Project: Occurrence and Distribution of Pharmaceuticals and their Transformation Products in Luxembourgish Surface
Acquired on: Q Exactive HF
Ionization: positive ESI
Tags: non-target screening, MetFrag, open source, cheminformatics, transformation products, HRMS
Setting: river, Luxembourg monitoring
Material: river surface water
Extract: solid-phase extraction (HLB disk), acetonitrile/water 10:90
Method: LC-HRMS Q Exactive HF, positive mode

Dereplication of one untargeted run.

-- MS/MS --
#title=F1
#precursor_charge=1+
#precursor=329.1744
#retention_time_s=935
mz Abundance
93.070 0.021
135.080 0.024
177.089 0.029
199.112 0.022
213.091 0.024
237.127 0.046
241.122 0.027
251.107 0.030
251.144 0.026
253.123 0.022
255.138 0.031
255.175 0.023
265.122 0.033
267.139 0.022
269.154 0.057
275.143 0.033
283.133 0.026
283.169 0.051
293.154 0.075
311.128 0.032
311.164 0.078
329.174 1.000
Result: Ion formula C20H25O4+; adduct and structure open.
Assigned peaks: 93.070 C7H9+ | 135.080 C9H11O+ | 199.112 C14H15O+ | 213.091 C14H13O2+ | 237.127 C17H17O+ (loss of C3H8O3) | 241.122 C16H17O2+ (loss of C4H8O2) | 251.107 C17H15O2+ (loss of C3H10O2) | 251.144 C18H19O+ (loss of C2H6O3) | 253.123 C17H17O2+ (loss of C3H8O2) | 255.138 C17H19O2+ (loss of C3H6O2) | 255.175 C18H23O+ (loss of C2H2O3) | 265.122 C18H17O2+ (loss of C2H8O2) | 267.139 C18H19O2+ (loss of C2H6O2) | 269.154 C18H21O2+ (loss of C2H4O2) | 275.143 C20H19O+ (loss of 3 H2O) | 283.133 C18H19O3+ (loss of C2H6O) | 283.169 C19H23O2+ (loss of CH2O2) | 293.154 C20H21O2+ (loss of 2 H2O) | 311.164 C20H23O3+ (loss of H2O) | 329.174 C20H25O4+ precursor

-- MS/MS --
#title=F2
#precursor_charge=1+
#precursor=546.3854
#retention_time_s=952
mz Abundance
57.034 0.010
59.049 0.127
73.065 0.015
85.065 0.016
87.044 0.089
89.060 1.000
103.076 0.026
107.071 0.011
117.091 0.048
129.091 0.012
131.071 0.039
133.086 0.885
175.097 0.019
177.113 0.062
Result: Ion C25H56NO11+, likely [M+NH4]+ of C25H52O11; structure open. Likely class: Organooxygen compounds.
Assigned peaks: 59.049 C3H7O+ | 87.044 C4H7O2+ | 89.060 C4H9O2+ | 117.091 C6H13O2+ | 133.086 C6H13O3+ | 177.113 C8H17O4+
Ranked candidates for C25H52O11 [M+NH4]+: CC(CO)OCC(C)OCC(C)OCC(C)OCC(C)OCCOCCOCCOCCOCCO (in silico) (11%) | CC(O)COC(C)COC(C)COC(C)COC(C)COCCOCCOCCOCCOCCO (in silico) (5%) | other (84%)

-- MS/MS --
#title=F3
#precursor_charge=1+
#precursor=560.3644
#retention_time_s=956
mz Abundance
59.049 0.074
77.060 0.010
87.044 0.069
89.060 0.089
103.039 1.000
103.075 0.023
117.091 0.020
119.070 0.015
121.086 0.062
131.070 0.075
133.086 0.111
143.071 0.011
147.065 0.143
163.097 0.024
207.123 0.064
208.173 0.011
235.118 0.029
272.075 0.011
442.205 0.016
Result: Ion C25H54NO12+, likely [M+NH4]+ of C25H50O12; structure open. Likely class: Carboxylic acids and derivatives.
Assigned peaks: 59.049 C3H7O+ | 87.044 C4H7O2+ | 89.060 C4H9O2+ | 103.039 C4H7O3+ | 121.086 C5H13O3+ | 131.070 C6H11O3+ | 133.086 C6H13O3+ | 147.065 C6H11O4+ | 207.123 C9H19O5+
Ranked candidates for C25H50O12 [M+NH4]+: COCCOCCOCCOCCOCCOCCOCCOCCOCCOCC(=O)OC(C)(C)C (50%) | other (50%)

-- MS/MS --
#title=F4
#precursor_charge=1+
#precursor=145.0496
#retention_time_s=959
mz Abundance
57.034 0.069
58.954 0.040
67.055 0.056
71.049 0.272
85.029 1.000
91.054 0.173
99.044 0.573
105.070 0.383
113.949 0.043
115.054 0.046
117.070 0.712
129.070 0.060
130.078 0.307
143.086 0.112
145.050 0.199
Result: Ion formula C6H9O4+; adduct and structure open.
Assigned peaks: 57.034 C3H5O+ (loss of C3H4O3) | 67.055 C5H7+ (loss of CH2O4) | 71.049 C4H7O+ (loss of C2H2O3) | 85.029 C4H5O2+ (loss of C2H4O2) | 99.044 C5H7O2+ (loss of CH2O2) | 145.050 C6H9O4+ precursor

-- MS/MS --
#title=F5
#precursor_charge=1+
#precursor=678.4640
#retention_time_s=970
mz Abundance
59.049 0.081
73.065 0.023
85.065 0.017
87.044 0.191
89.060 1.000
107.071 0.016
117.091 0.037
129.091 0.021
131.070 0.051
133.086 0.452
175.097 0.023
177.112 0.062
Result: Ion C31H68NO14+, likely [M+NH4]+ of C31H64O14; structure open.
Assigned peaks: 59.049 C3H7O+ | 87.044 C4H7O2+ | 89.060 C4H9O2+ | 131.070 C6H11O3+ | 133.086 C6H13O3+ | 177.112 C8H17O4+

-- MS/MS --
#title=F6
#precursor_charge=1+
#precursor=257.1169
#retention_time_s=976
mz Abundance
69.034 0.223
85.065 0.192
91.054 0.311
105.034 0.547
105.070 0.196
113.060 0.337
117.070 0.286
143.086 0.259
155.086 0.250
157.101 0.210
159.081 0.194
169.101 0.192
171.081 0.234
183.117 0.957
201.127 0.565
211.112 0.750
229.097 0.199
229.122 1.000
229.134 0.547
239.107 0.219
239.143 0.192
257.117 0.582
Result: Ion formula C16H17O3+; adduct and structure open.
Assigned peaks: 69.034 C4H5O+ | 85.065 C5H9O+ | 91.054 C7H7+ | 105.034 C7H5O+ | 105.070 C8H9+ | 113.060 C6H9O2+ | 117.070 C9H9+ | 143.086 C11H11+ | 155.086 C12H11+ | 157.101 C12H13+ | 159.081 C11H11O+ (loss of C5H6O2) | 169.101 C13H13+ (loss of C3H4O3) | 171.081 C12H11O+ (loss of C4H6O2) | 183.117 C14H15+ (loss of C2H2O3) | 201.127 C14H17O+ (loss of C2O2) | 211.112 C15H15O+ (loss of CH2O2) | 229.122 C15H17O2+ (loss of CO) | 239.107 C16H15O2+ (loss of H2O) | 257.117 C16H17O3+ precursor

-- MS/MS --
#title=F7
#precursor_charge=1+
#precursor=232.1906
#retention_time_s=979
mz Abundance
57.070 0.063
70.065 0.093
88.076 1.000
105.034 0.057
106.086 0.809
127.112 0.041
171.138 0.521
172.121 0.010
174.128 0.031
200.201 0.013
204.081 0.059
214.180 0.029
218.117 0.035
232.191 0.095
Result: Ion formula C12H26NO3+; adduct and structure open. Likely class: Fatty Acyls.
Assigned peaks: 57.070 C4H9+ | 70.065 C4H8N+ | 88.076 C4H10NO+ | 106.086 C4H12NO2+ | 127.112 C8H15O+ | 171.138 C10H19O2+ (loss of C2H7NO) | 232.191 C12H26NO3+ precursor

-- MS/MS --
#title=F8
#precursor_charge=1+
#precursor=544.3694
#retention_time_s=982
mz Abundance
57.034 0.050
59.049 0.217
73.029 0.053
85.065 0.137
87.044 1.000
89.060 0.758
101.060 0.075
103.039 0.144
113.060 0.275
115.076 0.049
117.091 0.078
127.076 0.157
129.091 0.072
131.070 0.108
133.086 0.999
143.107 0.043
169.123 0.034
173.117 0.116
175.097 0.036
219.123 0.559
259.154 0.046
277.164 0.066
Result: Ion C25H54NO11+, likely [M+NH4]+ of C25H50O11; structure open.
Assigned peaks: 57.034 C3H5O+ | 59.049 C3H7O+ | 73.029 C3H5O2+ | 85.065 C5H9O+ | 87.044 C4H7O2+ | 89.060 C4H9O2+ | 101.060 C5H9O2+ | 103.039 C4H7O3+ | 113.060 C6H9O2+ | 115.076 C6H11O2+ | 117.091 C6H13O2+ | 127.076 C7H11O2+ | 129.091 C7H13O2+ | 131.070 C6H11O3+ | 133.086 C6H13O3+ | 143.107 C8H15O2+ | 173.117 C9H17O3+ | 219.123 C10H19O5+ | 259.154 C13H23O5+ | 277.164 C13H25O6+

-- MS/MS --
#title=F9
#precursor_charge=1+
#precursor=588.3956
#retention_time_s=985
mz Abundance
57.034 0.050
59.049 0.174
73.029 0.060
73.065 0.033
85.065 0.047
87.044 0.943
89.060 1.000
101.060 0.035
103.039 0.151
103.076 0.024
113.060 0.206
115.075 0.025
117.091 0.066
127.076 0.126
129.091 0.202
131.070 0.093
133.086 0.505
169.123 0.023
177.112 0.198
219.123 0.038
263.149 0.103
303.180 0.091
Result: Ion C27H58NO12+, likely [M+NH4]+ of C27H54O12; structure open. Likely class: Carboxylic acids and derivatives.
Assigned peaks: 57.034 C3H5O+ | 59.049 C3H7O+ | 73.029 C3H5O2+ | 85.065 C5H9O+ | 87.044 C4H7O2+ | 89.060 C4H9O2+ | 103.039 C4H7O3+ | 113.060 C6H9O2+ | 117.091 C6H13O2+ | 127.076 C7H11O2+ | 129.091 C7H13O2+ | 131.070 C6H11O3+ | 133.086 C6H13O3+ | 177.112 C8H17O4+ | 263.149 C12H23O6+ | 303.180 C15H27O6+

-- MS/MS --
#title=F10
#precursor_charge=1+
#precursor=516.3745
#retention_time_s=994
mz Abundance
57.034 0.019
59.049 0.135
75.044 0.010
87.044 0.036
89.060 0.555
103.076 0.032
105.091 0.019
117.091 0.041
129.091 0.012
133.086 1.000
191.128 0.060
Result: Ion C24H54NO10+, likely [M+NH4]+ of C24H50O10; structure open.
Assigned peaks: 59.049 C3H7O+ | 89.060 C4H9O2+ | 117.091 C6H13O2+ | 133.086 C6H13O3+ | 191.128 C9H19O4+

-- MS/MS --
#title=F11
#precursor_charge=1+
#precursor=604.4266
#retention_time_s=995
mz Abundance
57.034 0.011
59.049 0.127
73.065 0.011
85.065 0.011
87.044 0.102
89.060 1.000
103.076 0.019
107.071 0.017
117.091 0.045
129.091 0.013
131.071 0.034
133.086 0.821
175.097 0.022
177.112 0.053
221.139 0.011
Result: Ion C28H62NO12+, likely [M+NH4]+ of C28H58O12; structure open. Likely class: Organooxygen compounds.
Assigned peaks: 59.049 C3H7O+ | 87.044 C4H7O2+ | 89.060 C4H9O2+ | 117.091 C6H13O2+ | 133.086 C6H13O3+ | 177.112 C8H17O4+
Ranked candidates for C28H58O12 [M+NH4]+: CC(CO)OCC(C)OCC(C)OCC(C)OCC(C)OCC(C)OCCOCCOCCOCCOCCO (in silico) (9%) | CC(O)COC(C)COC(C)COC(C)COC(C)COC(C)COCCOCCOCCOCCOCCO (in silico) (4%) | other (87%)

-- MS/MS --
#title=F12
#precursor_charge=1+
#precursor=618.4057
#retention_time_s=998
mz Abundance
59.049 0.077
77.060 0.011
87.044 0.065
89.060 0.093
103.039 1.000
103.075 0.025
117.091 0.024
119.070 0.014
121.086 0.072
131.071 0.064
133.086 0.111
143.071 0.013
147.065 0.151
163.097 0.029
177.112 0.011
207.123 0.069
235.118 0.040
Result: Ion C28H60NO13+, likely [M+NH4]+ of C28H56O13; structure open. Likely class: Carboxylic acids and derivatives.
Assigned peaks: 59.049 C3H7O+ | 87.044 C4H7O2+ | 89.060 C4H9O2+ | 103.039 C4H7O3+ | 121.086 C5H13O3+ | 131.071 C6H11O3+ | 133.086 C6H13O3+ | 147.065 C6H11O4+ | 207.123 C9H19O5+ | 235.118 C10H19O6+

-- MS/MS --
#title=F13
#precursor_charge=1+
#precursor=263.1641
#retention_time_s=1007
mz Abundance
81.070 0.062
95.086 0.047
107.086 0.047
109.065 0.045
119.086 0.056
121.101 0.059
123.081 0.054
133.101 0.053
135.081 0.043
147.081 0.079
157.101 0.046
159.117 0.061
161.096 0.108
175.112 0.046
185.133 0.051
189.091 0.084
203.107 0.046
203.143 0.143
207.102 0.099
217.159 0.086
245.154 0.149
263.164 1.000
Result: Level 3: related to the [M+H-H2O]+ ion of artemisinin, CC1CCC2C(C)C(=O)OC3OC4(C)CCC1C32OO4, with +CH2 -O (-1.9793 Da). (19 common, 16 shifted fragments) Ion formula C16H23O3+. The link is tentative.
Assigned peaks: 81.070 C6H9+ | 95.086 C7H11+ | 107.086 C8H11+ | 109.065 C7H9O+ | 119.086 C9H11+ | 121.101 C9H13+ | 123.081 C8H11O+ | 133.101 C10H13+ | 135.081 C9H11O+ | 147.081 C10H11O+ | 157.101 C12H13+ | 159.117 C12H15+ | 161.096 C11H13O+ | 175.112 C12H15O+ (loss of C4H8O2) | 185.133 C14H17+ (loss of C2H6O3) | 189.091 C12H13O2+ (loss of C4H10O) | 203.143 C14H19O+ (loss of C2H4O2) | 207.102 C12H15O3+ (loss of C4H8) | 217.159 C15H21O+ (loss of CH2O2) | 245.154 C16H21O2+ (loss of H2O) | 263.164 C16H23O3+ precursor

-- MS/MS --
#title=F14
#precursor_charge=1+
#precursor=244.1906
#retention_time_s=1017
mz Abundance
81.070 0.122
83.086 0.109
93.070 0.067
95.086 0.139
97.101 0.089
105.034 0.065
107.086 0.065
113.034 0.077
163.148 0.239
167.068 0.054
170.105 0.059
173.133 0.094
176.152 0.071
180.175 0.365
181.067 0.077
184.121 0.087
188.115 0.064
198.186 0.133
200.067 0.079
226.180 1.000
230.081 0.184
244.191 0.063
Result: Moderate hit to N-Undecanoylglycine, CCCCCCCCCCC(=O)NCC(=O)O; C13H25NO3 as [M+H]+. The formula is firmer than the structure. Branching and double-bond position are not determined by this spectrum. Compound class: Organic acids and derivatives > Carboxylic acids and derivatives.
Assigned peaks: 81.070 C6H9+ | 83.086 C6H11+ | 95.086 C7H11+ | 97.101 C7H13+ | 107.086 C8H11+ | 163.148 C12H19+ (loss of CH7NO3) | 173.133 C13H17+ (loss of H9NO3) | 180.175 C12H22N+ (loss of CH2O2 + H2O) | 198.186 C12H24NO+ (loss of CH2O2) | 226.180 C13H24NO2+ (loss of H2O) | 244.191 C13H26NO3+ precursor

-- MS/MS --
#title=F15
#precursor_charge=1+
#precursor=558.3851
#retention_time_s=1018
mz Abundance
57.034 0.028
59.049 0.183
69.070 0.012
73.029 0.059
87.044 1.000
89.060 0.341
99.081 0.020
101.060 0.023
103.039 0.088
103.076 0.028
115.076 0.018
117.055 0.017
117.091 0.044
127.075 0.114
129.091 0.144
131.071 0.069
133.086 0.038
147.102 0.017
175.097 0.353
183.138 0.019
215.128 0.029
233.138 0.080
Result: Ion C26H56NO11+, likely [M+NH4]+ of C26H52O11; structure open.
Assigned peaks: 59.049 C3H7O+ | 73.029 C3H5O2+ | 87.044 C4H7O2+ | 89.060 C4H9O2+ | 103.039 C4H7O3+ | 117.091 C6H13O2+ | 127.075 C7H11O2+ | 129.091 C7H13O2+ | 131.071 C6H11O3+ | 175.097 C8H15O4+ | 233.138 C11H21O5+

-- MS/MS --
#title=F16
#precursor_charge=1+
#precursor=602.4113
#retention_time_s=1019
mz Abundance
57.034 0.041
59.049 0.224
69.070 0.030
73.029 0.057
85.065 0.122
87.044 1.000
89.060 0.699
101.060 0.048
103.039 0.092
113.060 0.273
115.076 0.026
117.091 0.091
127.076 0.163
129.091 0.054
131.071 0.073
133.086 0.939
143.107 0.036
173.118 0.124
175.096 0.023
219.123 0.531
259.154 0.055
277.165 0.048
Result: Ion C28H60NO12+, likely [M+NH4]+ of C28H56O12; structure open. Likely class: Carboxylic acids and derivatives.
Assigned peaks: 57.034 C3H5O+ | 59.049 C3H7O+ | 73.029 C3H5O2+ | 85.065 C5H9O+ | 87.044 C4H7O2+ | 89.060 C4H9O2+ | 101.060 C5H9O2+ | 103.039 C4H7O3+ | 113.060 C6H9O2+ | 117.091 C6H13O2+ | 127.076 C7H11O2+ | 129.091 C7H13O2+ | 131.071 C6H11O3+ | 133.086 C6H13O3+ | 173.118 C9H17O3+ | 219.123 C10H19O5+ | 259.154 C13H23O5+ | 277.165 C13H25O6+

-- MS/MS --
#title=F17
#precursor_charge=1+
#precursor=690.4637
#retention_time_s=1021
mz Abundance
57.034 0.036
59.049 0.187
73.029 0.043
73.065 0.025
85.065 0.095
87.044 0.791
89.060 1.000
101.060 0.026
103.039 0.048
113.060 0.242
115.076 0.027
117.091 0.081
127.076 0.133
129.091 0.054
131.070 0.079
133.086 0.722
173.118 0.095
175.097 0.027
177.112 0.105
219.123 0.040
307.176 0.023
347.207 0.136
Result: Ion C32H68NO14+, likely [M+NH4]+ of C32H64O14; structure open.
Assigned peaks: 59.049 C3H7O+ | 73.029 C3H5O2+ | 85.065 C5H9O+ | 87.044 C4H7O2+ | 89.060 C4H9O2+ | 103.039 C4H7O3+ | 113.060 C6H9O2+ | 117.091 C6H13O2+ | 127.076 C7H11O2+ | 129.091 C7H13O2+ | 131.070 C6H11O3+ | 133.086 C6H13O3+ | 173.118 C9H17O3+ | 177.112 C8H17O4+ | 219.123 C10H19O5+ | 347.207 C17H31O7+

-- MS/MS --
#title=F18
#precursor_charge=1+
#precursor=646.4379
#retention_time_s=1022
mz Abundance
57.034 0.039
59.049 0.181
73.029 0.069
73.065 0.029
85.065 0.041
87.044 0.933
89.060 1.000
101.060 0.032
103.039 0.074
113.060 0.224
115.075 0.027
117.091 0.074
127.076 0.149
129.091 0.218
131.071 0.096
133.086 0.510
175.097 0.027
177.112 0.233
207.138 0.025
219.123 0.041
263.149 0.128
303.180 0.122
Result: Ion C30H64NO13+, likely [M+NH4]+ of C30H60O13; structure open.
Assigned peaks: 59.049 C3H7O+ | 73.029 C3H5O2+ | 85.065 C5H9O+ | 87.044 C4H7O2+ | 89.060 C4H9O2+ | 103.039 C4H7O3+ | 113.060 C6H9O2+ | 117.091 C6H13O2+ | 127.076 C7H11O2+ | 129.091 C7H13O2+ | 131.071 C6H11O3+ | 133.086 C6H13O3+ | 177.112 C8H17O4+ | 219.123 C10H19O5+ | 263.149 C12H23O6+ | 303.180 C15H27O6+
Ranked candidates for C30H60O13 [M+NH4]+: C=CCOCCOCCOCCOCCOCCOCCOCCOCCOCCOCCOCCOCCOC(C)C (11%) | OCCOCCOCCOCCOCCOCCOCCOCCOCCOCCOCCOCCOC1CCCCC1 (in silico) (5%) | other (84%)

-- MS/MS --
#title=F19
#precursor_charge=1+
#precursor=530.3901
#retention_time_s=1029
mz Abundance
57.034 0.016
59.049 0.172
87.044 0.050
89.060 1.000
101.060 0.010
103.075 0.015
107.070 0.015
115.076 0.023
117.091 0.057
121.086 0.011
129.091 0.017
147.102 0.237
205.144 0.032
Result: Ion C25H56NO10+, likely [M+NH4]+ of C25H52O10; structure open.
Assigned peaks: 59.049 C3H7O+ | 87.044 C4H7O2+ | 89.060 C4H9O2+ | 117.091 C6H13O2+ | 147.102 C7H15O3+
Ranked candidates for C25H52O10 [M+NH4]+: CC(CO)OCC(C)OCC(C)OCC(C)OCC(C)OCC(C)OCC(C)OCCOCCO (in silico) (8%) | COCC(O)COC(C)COC(C)COC(C)COC(C)COC(C)COC(C)COC(C)CO (3%) | other (89%)

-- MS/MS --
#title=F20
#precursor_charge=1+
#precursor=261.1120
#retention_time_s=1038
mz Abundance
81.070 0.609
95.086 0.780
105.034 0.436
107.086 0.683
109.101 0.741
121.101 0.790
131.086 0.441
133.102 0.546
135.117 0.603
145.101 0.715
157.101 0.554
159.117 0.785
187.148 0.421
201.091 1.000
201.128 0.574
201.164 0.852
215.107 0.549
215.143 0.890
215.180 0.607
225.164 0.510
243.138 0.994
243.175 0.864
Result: Ion formula C15H17O4+; adduct and structure open.
Assigned peaks: 81.070 C6H9+ | 95.086 C7H11+ | 105.034 C7H5O+ | 107.086 C8H11+ | 109.101 C8H13+ | 121.101 C9H13+ | 131.086 C10H11+ | 133.102 C10H13+ | 145.101 C11H13+ | 157.101 C12H13+ | 159.117 C12H15+ | 201.091 C13H13O2+ (loss of C2H4O2) | 215.107 C14H15O2+ (loss of CH2O2)
